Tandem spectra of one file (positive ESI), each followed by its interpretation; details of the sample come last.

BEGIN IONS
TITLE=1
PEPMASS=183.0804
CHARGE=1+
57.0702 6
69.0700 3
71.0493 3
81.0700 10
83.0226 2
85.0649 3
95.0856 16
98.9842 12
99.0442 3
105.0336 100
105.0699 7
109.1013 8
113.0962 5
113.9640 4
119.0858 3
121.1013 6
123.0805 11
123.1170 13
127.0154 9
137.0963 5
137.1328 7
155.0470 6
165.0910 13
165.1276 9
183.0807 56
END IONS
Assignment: Ion C13H11O+, likely [M+H]+ of C13H10O; structure open. Eluted at 22.0 min.
Structure candidates for C13H10O [M+H]+, most likely first: 0.42 Benzophenone, O=C(c1ccccc1)c1ccccc1 | 0.58 something else
Peak formulas, by exact mass: 105.0336 C7H5O+ (loss of C6H6) | 183.0807 C13H11O+ precursor

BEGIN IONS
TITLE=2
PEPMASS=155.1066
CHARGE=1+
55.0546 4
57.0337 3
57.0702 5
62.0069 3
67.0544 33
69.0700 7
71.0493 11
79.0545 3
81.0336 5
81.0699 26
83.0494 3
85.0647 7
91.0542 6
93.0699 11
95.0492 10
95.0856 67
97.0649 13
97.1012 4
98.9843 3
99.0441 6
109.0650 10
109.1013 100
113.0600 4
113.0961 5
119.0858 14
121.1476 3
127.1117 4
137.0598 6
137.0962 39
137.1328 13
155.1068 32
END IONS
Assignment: Ion C9H15O2+, likely [M+H]+ of C9H14O2; structure open. Eluted at 22.1 min.
Structure candidates for C9H14O2 [M+H]+, most likely first: 0.18 5-pent-1-enyloxolan-2-one, CCCC=CC1CCC(=O)O1 | 0.82 something else
Peak formulas, by exact mass: 55.0546 C4H7+ | 57.0702 C4H9+ (loss of C5H6O2) | 67.0544 C5H7+ (loss of C4H8O2) | 69.0700 C5H9+ (loss of C4H6O2) | 71.0493 C4H7O+ (loss of C5H8O) | 81.0336 C5H5O+ (loss of C4H10O) | 81.0699 C6H9+ (loss of C3H6O2) | 85.0647 C5H9O+ (loss of C4H6O) | 91.0542 C7H7+ (loss of C2H8O2) | 93.0699 C7H9+ (loss of C2H6O2) | 95.0492 C6H7O+ (loss of C3H8O) | 95.0856 C7H11+ (loss of C2H4O2) | 97.0649 C6H9O+ (loss of C3H6O) | 97.1012 C7H13+ (loss of C2H2O2) | 99.0441 C5H7O2+ (loss of C4H8) | 109.0650 C7H9O+ (loss of C2H6O) | 109.1013 C8H13+ (loss of CH2O2) | 113.0600 C6H9O2+ (loss of C3H6) | 113.0961 C7H13O+ (loss of C2H2O) | 119.0858 C9H11+ (loss of 2 H2O) | 137.0962 C9H13O+ (loss of H2O) | 155.1068 C9H15O2+ precursor

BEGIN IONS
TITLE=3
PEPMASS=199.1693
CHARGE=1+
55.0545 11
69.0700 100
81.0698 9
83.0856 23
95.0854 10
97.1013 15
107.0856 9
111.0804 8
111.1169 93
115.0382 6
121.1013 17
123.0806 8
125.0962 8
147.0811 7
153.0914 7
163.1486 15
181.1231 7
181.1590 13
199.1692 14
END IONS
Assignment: Ion C12H23O2+, likely [M+H]+ of C12H22O2; structure open. Eluted at 22.2 min.
Peak formulas, by exact mass: 55.0545 C4H7+ | 69.0700 C5H9+ | 81.0698 C6H9+ | 83.0856 C6H11+ | 95.0854 C7H11+ | 97.1013 C7H13+ | 107.0856 C8H11+ (loss of C4H12O2) | 111.0804 C7H11O+ (loss of C5H12O) | 111.1169 C8H15+ (loss of C4H8O2) | 121.1013 C9H13+ (loss of C3H10O2) | 125.0962 C8H13O+ (loss of C4H10O) | 163.1486 C12H19+ (loss of 2 H2O) | 181.1590 C12H21O+ (loss of H2O) | 199.1692 C12H23O2+ precursor

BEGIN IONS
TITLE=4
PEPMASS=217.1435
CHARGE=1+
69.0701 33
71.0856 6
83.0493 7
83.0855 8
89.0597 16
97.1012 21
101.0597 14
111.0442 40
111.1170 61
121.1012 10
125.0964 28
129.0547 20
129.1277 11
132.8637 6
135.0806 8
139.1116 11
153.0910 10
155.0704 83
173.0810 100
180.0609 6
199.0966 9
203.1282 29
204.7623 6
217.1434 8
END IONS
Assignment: Ion C11H21O4+, likely [M+H]+ of C11H20O4; structure open. Eluted at 22.2 min.
Peak formulas, by exact mass: 69.0701 C5H9+ | 71.0856 C5H11+ | 83.0493 C5H7O+ | 83.0855 C6H11+ | 89.0597 C4H9O2+ | 97.1012 C7H13+ | 101.0597 C5H9O2+ | 111.0442 C6H7O2+ | 111.1170 C8H15+ | 121.1012 C9H13+ (loss of C2H8O4) | 125.0964 C8H13O+ (loss of C3H8O3) | 129.0547 C6H9O3+ (loss of C5H12O) | 129.1277 C8H17O+ (loss of C3H4O3) | 135.0806 C9H11O+ (loss of C2H10O3) | 139.1116 C9H15O+ (loss of C2H6O3) | 153.0910 C9H13O2+ (loss of C2H8O2) | 155.0704 C8H11O3+ (loss of C3H10O) | 173.0810 C8H13O4+ (loss of C3H8) | 203.1282 C10H19O4+ (loss of CH2) | 217.1434 C11H21O4+ precursor

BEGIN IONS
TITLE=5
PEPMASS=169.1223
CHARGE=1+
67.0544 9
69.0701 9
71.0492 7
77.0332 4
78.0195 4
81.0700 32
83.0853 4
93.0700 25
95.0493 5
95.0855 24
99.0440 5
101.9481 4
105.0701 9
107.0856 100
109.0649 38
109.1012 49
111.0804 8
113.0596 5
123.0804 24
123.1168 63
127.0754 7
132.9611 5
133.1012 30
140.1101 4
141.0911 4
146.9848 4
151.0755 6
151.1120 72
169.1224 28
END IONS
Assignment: Ion C10H17O2+, likely [M+H]+ of C10H16O2; structure open. Eluted at 22.2 min.
Peak formulas, by exact mass: 67.0544 C5H7+ | 69.0701 C5H9+ | 71.0492 C4H7O+ (loss of C6H10O) | 81.0700 C6H9+ (loss of C4H8O2) | 83.0853 C6H11+ (loss of C4H6O2) | 93.0700 C7H9+ (loss of C3H8O2) | 95.0493 C6H7O+ (loss of C4H10O) | 95.0855 C7H11+ (loss of C3H6O2) | 99.0440 C5H7O2+ (loss of C5H10) | 105.0701 C8H9+ (loss of C2H8O2) | 107.0856 C8H11+ (loss of C2H6O2) | 109.0649 C7H9O+ (loss of C3H8O) | 109.1012 C8H13+ (loss of C2H4O2) | 111.0804 C7H11O+ (loss of C3H6O) | 113.0596 C6H9O2+ (loss of C4H8) | 123.0804 C8H11O+ (loss of C2H6O) | 123.1168 C9H15+ (loss of CH2O2) | 127.0754 C7H11O2+ (loss of C3H6) | 133.1012 C10H13+ (loss of 2 H2O) | 141.0911 C8H13O2+ (loss of C2H4) | 151.1120 C10H15O+ (loss of H2O) | 169.1224 C10H17O2+ precursor

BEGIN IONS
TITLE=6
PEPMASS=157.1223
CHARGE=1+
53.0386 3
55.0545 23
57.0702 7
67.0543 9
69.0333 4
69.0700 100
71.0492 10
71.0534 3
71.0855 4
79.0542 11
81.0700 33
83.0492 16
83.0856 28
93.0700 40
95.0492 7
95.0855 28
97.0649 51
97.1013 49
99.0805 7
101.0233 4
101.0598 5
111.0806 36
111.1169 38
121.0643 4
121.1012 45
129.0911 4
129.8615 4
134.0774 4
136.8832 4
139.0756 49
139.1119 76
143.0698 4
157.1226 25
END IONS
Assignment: Ion C9H17O2+, likely [M+H]+ of C9H16O2; structure open. Eluted at 22.3 min.
Peak formulas, by exact mass: 55.0545 C4H7+ | 57.0702 C4H9+ | 67.0543 C5H7+ (loss of C4H10O2) | 69.0700 C5H9+ (loss of C4H8O2) | 71.0492 C4H7O+ (loss of C5H10O) | 79.0542 C6H7+ (loss of C3H10O2) | 81.0700 C6H9+ (loss of C3H8O2) | 83.0492 C5H7O+ (loss of C4H10O) | 83.0856 C6H11+ (loss of C3H6O2) | 93.0700 C7H9+ (loss of C2H8O2) | 95.0492 C6H7O+ (loss of C3H10O) | 95.0855 C7H11+ (loss of C2H6O2) | 97.0649 C6H9O+ (loss of C3H8O) | 97.1013 C7H13+ (loss of C2H4O2) | 99.0805 C6H11O+ (loss of C3H6O) | 101.0598 C5H9O2+ (loss of C4H8) | 111.0806 C7H11O+ (loss of C2H6O) | 111.1169 C8H15+ (loss of CH2O2) | 121.1012 C9H13+ (loss of 2 H2O) | 129.0911 C7H13O2+ (loss of C2H4) | 139.1119 C9H15O+ (loss of H2O) | 157.1226 C9H17O2+ precursor

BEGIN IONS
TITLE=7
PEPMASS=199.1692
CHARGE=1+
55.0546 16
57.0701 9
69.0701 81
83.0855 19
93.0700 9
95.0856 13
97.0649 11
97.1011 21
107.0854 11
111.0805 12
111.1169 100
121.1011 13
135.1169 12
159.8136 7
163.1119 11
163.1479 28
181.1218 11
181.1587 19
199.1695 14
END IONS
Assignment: Ion C12H23O2+, likely [M+H]+ of C12H22O2; structure open. Eluted at 22.5 min.
Peak formulas, by exact mass: 55.0546 C4H7+ | 57.0701 C4H9+ | 69.0701 C5H9+ | 83.0855 C6H11+ | 93.0700 C7H9+ | 95.0856 C7H11+ | 97.0649 C6H9O+ | 97.1011 C7H13+ | 107.0854 C8H11+ (loss of C4H12O2) | 111.0805 C7H11O+ (loss of C5H12O) | 111.1169 C8H15+ (loss of C4H8O2) | 121.1011 C9H13+ (loss of C3H10O2) | 135.1169 C10H15+ (loss of C2H8O2) | 163.1479 C12H19+ (loss of 2 H2O) | 181.1587 C12H21O+ (loss of H2O) | 199.1695 C12H23O2+ precursor

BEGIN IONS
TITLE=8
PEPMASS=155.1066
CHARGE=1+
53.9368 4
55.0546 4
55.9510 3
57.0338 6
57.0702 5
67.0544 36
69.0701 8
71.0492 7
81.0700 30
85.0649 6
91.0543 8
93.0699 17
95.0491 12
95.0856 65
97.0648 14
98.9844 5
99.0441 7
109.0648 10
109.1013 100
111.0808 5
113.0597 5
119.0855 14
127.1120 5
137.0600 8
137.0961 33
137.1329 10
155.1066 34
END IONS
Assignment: Ion C9H15O2+, likely [M+H]+ of C9H14O2; structure open. Eluted at 22.5 min.
Structure candidates for C9H14O2 [M+H]+, most likely first: 0.18 5-pent-1-enyloxolan-2-one, CCCC=CC1CCC(=O)O1 | 0.82 something else
Peak formulas, by exact mass: 55.0546 C4H7+ | 57.0338 C3H5O+ (loss of C6H10O) | 57.0702 C4H9+ (loss of C5H6O2) | 67.0544 C5H7+ (loss of C4H8O2) | 69.0701 C5H9+ (loss of C4H6O2) | 71.0492 C4H7O+ (loss of C5H8O) | 81.0700 C6H9+ (loss of C3H6O2) | 85.0649 C5H9O+ (loss of C4H6O) | 91.0543 C7H7+ (loss of C2H8O2) | 93.0699 C7H9+ (loss of C2H6O2) | 95.0491 C6H7O+ (loss of C3H8O) | 95.0856 C7H11+ (loss of C2H4O2) | 97.0648 C6H9O+ (loss of C3H6O) | 99.0441 C5H7O2+ (loss of C4H8) | 109.0648 C7H9O+ (loss of C2H6O) | 109.1013 C8H13+ (loss of CH2O2) | 111.0808 C7H11O+ (loss of C2H4O) | 113.0597 C6H9O2+ (loss of C3H6) | 119.0855 C9H11+ (loss of 2 H2O) | 127.1120 C8H15O+ (loss of CO) | 137.0961 C9H13O+ (loss of H2O) | 155.1066 C9H15O2+ precursor

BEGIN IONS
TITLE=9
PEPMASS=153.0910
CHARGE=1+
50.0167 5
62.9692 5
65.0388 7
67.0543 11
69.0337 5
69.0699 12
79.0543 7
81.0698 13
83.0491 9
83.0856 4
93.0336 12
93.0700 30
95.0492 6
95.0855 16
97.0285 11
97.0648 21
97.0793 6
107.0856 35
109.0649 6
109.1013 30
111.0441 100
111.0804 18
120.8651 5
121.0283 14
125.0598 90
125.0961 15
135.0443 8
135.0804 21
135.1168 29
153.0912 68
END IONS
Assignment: Ion formula C9H13O2+; adduct and structure open. Eluted at 22.5 min.
Peak formulas, by exact mass: 65.0388 C5H5+ (loss of C4H8O2) | 67.0543 C5H7+ (loss of C4H6O2) | 69.0337 C4H5O+ (loss of C5H8O) | 69.0699 C5H9+ (loss of C4H4O2) | 79.0543 C6H7+ (loss of C3H6O2) | 81.0698 C6H9+ (loss of C3H4O2) | 83.0491 C5H7O+ (loss of C4H6O) | 83.0856 C6H11+ (loss of C3H2O2) | 93.0336 C6H5O+ (loss of C3H8O) | 93.0700 C7H9+ (loss of C2H4O2) | 95.0492 C6H7O+ (loss of C3H6O) | 95.0855 C7H11+ (loss of C2H2O2) | 97.0285 C5H5O2+ (loss of C4H8) | 97.0648 C6H9O+ (loss of C3H4O) | 107.0856 C8H11+ (loss of CH2O2) | 109.0649 C7H9O+ (loss of C2H4O) | 109.1013 C8H13+ (loss of CO2) | 111.0441 C6H7O2+ (loss of C3H6) | 111.0804 C7H11O+ (loss of C2H2O) | 125.0598 C7H9O2+ (loss of C2H4) | 125.0961 C8H13O+ (loss of CO) | 135.0804 C9H11O+ (loss of H2O) | 153.0912 C9H13O2+ precursor

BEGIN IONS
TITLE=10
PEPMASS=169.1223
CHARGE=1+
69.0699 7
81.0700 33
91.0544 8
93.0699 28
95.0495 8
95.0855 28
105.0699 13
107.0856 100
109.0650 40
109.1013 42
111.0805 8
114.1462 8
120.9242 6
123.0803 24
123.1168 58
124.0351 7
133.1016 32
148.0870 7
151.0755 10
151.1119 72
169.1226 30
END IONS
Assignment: Ion C10H17O2+, likely [M+H]+ of C10H16O2; structure open. Eluted at 22.6 min.
Peak formulas, by exact mass: 69.0699 C5H9+ | 81.0700 C6H9+ (loss of C4H8O2) | 91.0544 C7H7+ (loss of C3H10O2) | 93.0699 C7H9+ (loss of C3H8O2) | 95.0495 C6H7O+ (loss of C4H10O) | 95.0855 C7H11+ (loss of C3H6O2) | 105.0699 C8H9+ (loss of C2H8O2) | 107.0856 C8H11+ (loss of C2H6O2) | 109.0650 C7H9O+ (loss of C3H8O) | 109.1013 C8H13+ (loss of C2H4O2) | 111.0805 C7H11O+ (loss of C3H6O) | 123.0803 C8H11O+ (loss of C2H6O) | 123.1168 C9H15+ (loss of CH2O2) | 133.1016 C10H13+ (loss of 2 H2O) | 151.1119 C10H15O+ (loss of H2O) | 169.1226 C10H17O2+ precursor

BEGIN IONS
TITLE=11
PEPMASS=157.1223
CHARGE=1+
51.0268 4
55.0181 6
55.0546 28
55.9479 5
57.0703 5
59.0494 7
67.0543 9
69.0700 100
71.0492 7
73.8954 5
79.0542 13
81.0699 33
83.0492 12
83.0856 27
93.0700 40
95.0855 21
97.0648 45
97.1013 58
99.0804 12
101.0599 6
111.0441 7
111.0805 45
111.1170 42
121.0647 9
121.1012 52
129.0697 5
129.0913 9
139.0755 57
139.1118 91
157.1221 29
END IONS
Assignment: Ion C9H17O2+, likely [M+H]+ of C9H16O2; structure open. Likely class: Lactones. Eluted at 22.7 min.
Structure candidates for C9H16O2 [M+H]+, most likely first: 0.03 Hept-trans-2-en-1-yl acetate, CCCCC=CCOC(C)=O | 0.03 hex-2-en-1-yl propanoate, CCCC=CCOC(=O)CC | 0.03 Delta-nonalactone, CCCCC1CCCC(=O)O1 | 0.03 Allyl hexanoate, C=CCOC(=O)CCCCC | 0.88 something else
Peak formulas, by exact mass: 55.0181 C3H3O+ | 55.0546 C4H7+ | 57.0703 C4H9+ | 59.0494 C3H7O+ (loss of C6H10O) | 67.0543 C5H7+ (loss of C4H10O2) | 69.0700 C5H9+ (loss of C4H8O2) | 71.0492 C4H7O+ (loss of C5H10O) | 79.0542 C6H7+ (loss of C3H10O2) | 81.0699 C6H9+ (loss of C3H8O2) | 83.0492 C5H7O+ (loss of C4H10O) | 83.0856 C6H11+ (loss of C3H6O2) | 93.0700 C7H9+ (loss of C2H8O2) | 95.0855 C7H11+ (loss of C2H6O2) | 97.0648 C6H9O+ (loss of C3H8O) | 97.1013 C7H13+ (loss of C2H4O2) | 99.0804 C6H11O+ (loss of C3H6O) | 101.0599 C5H9O2+ (loss of C4H8) | 111.0805 C7H11O+ (loss of C2H6O) | 111.1170 C8H15+ (loss of CH2O2) | 121.1012 C9H13+ (loss of 2 H2O) | 129.0913 C7H13O2+ (loss of C2H4) | 139.1118 C9H15O+ (loss of H2O) | 157.1221 C9H17O2+ precursor

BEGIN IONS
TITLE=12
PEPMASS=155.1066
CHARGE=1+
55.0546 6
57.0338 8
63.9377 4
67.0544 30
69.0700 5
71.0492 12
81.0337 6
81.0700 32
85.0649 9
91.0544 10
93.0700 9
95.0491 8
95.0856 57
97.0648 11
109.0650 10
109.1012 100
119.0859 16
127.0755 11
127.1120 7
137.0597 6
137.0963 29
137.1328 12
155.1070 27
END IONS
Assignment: Ion C9H15O2+, likely [M+H]+ of C9H14O2; structure open. Eluted at 22.9 min.
Structure candidates for C9H14O2 [M+H]+, most likely first: 0.18 5-pent-1-enyloxolan-2-one, CCCC=CC1CCC(=O)O1 | 0.82 something else
Peak formulas, by exact mass: 55.0546 C4H7+ | 57.0338 C3H5O+ (loss of C6H10O) | 67.0544 C5H7+ (loss of C4H8O2) | 69.0700 C5H9+ (loss of C4H6O2) | 71.0492 C4H7O+ (loss of C5H8O) | 81.0337 C5H5O+ (loss of C4H10O) | 81.0700 C6H9+ (loss of C3H6O2) | 85.0649 C5H9O+ (loss of C4H6O) | 91.0544 C7H7+ (loss of C2H8O2) | 93.0700 C7H9+ (loss of C2H6O2) | 95.0491 C6H7O+ (loss of C3H8O) | 95.0856 C7H11+ (loss of C2H4O2) | 97.0648 C6H9O+ (loss of C3H6O) | 109.0650 C7H9O+ (loss of C2H6O) | 109.1012 C8H13+ (loss of CH2O2) | 119.0859 C9H11+ (loss of 2 H2O) | 127.0755 C7H11O2+ (loss of C2H4) | 127.1120 C8H15O+ (loss of CO) | 137.0963 C9H13O+ (loss of H2O) | 155.1070 C9H15O2+ precursor

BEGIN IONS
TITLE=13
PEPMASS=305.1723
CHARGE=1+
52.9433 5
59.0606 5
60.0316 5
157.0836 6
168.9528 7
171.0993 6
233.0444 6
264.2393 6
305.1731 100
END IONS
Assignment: Not annotated. Eluted at 22.9 min.

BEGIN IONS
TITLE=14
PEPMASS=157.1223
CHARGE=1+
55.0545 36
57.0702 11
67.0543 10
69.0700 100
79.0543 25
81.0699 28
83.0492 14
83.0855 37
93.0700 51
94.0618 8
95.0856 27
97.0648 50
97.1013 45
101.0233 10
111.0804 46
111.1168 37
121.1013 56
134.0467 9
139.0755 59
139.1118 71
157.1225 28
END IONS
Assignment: Ion C9H17O2+, likely [M+H]+ of C9H16O2; structure open. Likely class: Lactones. Eluted at 23.1 min.
Structure candidates for C9H16O2 [M+H]+, most likely first: 0.04 Hept-trans-2-en-1-yl acetate, CCCCC=CCOC(C)=O | 0.04 hex-2-en-1-yl propanoate, CCCC=CCOC(=O)CC | 0.04 Delta-nonalactone, CCCCC1CCCC(=O)O1 | 0.03 Allyl hexanoate, C=CCOC(=O)CCCCC | 0.85 something else
Peak formulas, by exact mass: 55.0545 C4H7+ | 57.0702 C4H9+ | 67.0543 C5H7+ (loss of C4H10O2) | 69.0700 C5H9+ (loss of C4H8O2) | 79.0543 C6H7+ (loss of C3H10O2) | 81.0699 C6H9+ (loss of C3H8O2) | 83.0492 C5H7O+ (loss of C4H10O) | 83.0855 C6H11+ (loss of C3H6O2) | 93.0700 C7H9+ (loss of C2H8O2) | 95.0856 C7H11+ (loss of C2H6O2) | 97.0648 C6H9O+ (loss of C3H8O) | 97.1013 C7H13+ (loss of C2H4O2) | 111.0804 C7H11O+ (loss of C2H6O) | 111.1168 C8H15+ (loss of CH2O2) | 121.1013 C9H13+ (loss of 2 H2O) | 139.1118 C9H15O+ (loss of H2O) | 157.1225 C9H17O2+ precursor

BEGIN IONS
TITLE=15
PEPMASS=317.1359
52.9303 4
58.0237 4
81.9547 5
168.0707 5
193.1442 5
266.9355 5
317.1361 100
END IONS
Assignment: Unknown. Eluted at 23.2 min.

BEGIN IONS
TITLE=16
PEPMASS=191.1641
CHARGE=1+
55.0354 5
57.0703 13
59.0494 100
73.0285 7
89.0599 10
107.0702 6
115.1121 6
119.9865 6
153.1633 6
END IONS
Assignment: Ion C10H23O3+, likely [M+H]+ of C10H22O3; structure open. Likely class: Organooxygen compounds. Eluted at 23.4 min.
Peak formulas, by exact mass: 57.0703 C4H9+ | 59.0494 C3H7O+ | 73.0285 C3H5O2+ | 89.0599 C4H9O2+ | 107.0702 C4H11O3+ (loss of C6H12) | 115.1121 C7H15O+ (loss of C3H8O2)

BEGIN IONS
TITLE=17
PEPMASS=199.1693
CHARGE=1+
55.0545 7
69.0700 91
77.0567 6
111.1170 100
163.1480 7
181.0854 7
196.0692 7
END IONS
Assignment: Ion formula C12H23O2+; adduct and structure open. Eluted at 23.6 min.
Peak formulas, by exact mass: 55.0545 C4H7+ | 69.0700 C5H9+ | 111.1170 C8H15+ (loss of C4H8O2) | 163.1480 C12H19+ (loss of 2 H2O)

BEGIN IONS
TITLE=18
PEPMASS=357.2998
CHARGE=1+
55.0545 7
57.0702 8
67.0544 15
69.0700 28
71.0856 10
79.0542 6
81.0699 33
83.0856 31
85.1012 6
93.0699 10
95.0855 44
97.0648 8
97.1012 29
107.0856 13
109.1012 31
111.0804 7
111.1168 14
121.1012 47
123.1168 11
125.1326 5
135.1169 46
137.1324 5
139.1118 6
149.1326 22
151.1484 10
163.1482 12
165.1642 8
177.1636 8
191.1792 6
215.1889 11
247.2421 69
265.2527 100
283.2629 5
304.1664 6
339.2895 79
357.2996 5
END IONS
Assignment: [M+H]+ of MG 18:1, C21H40O4; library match, given at the level the spectrum supports. Double-bond position and branching are not determined. Belongs to monoacylglycerol. Eluted at 23.6 min.
Peak formulas, by exact mass: 55.0545 C4H7+ | 57.0702 C4H9+ | 67.0544 C5H7+ | 69.0700 C5H9+ | 71.0856 C5H11+ | 79.0542 C6H7+ | 81.0699 C6H9+ | 83.0856 C6H11+ | 85.1012 C6H13+ | 93.0699 C7H9+ | 95.0855 C7H11+ | 97.0648 C6H9O+ | 97.1012 C7H13+ | 107.0856 C8H11+ | 109.1012 C8H13+ | 111.0804 C7H11O+ | 111.1168 C8H15+ | 121.1012 C9H13+ | 123.1168 C9H15+ | 125.1326 C9H17+ | 135.1169 C10H15+ | 137.1324 C10H17+ | 139.1118 C9H15O+ | 149.1326 C11H17+ | 151.1484 C11H19+ | 163.1482 C12H19+ | 165.1642 C12H21+ | 177.1636 C13H21+ | 191.1792 C14H23+ | 247.2421 C18H31+ | 265.2527 C18H33O+ (loss of C3H8O3) | 283.2629 C18H35O2+ (loss of C3H6O2) | 339.2895 C21H39O3+ (loss of H2O) | 357.2996 C21H41O4+ precursor

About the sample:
MS platform: Q Exactive HF
Study design: Interlaboratory comparison of LC-MS/MS analysis of marine dissolved organic matter (DOM) and an algae extract. Samples include an algae extract, a marine DOM sample, and mixtures of the two at different ratios, with QC mix and water blanks.
This injection: method: positive mode LC-MS/MS, Q Exactive HF; run type: blank
Data set: DOM Interlab-LCMS 2021 - Lab24
Tags: InterLab Study, DOM
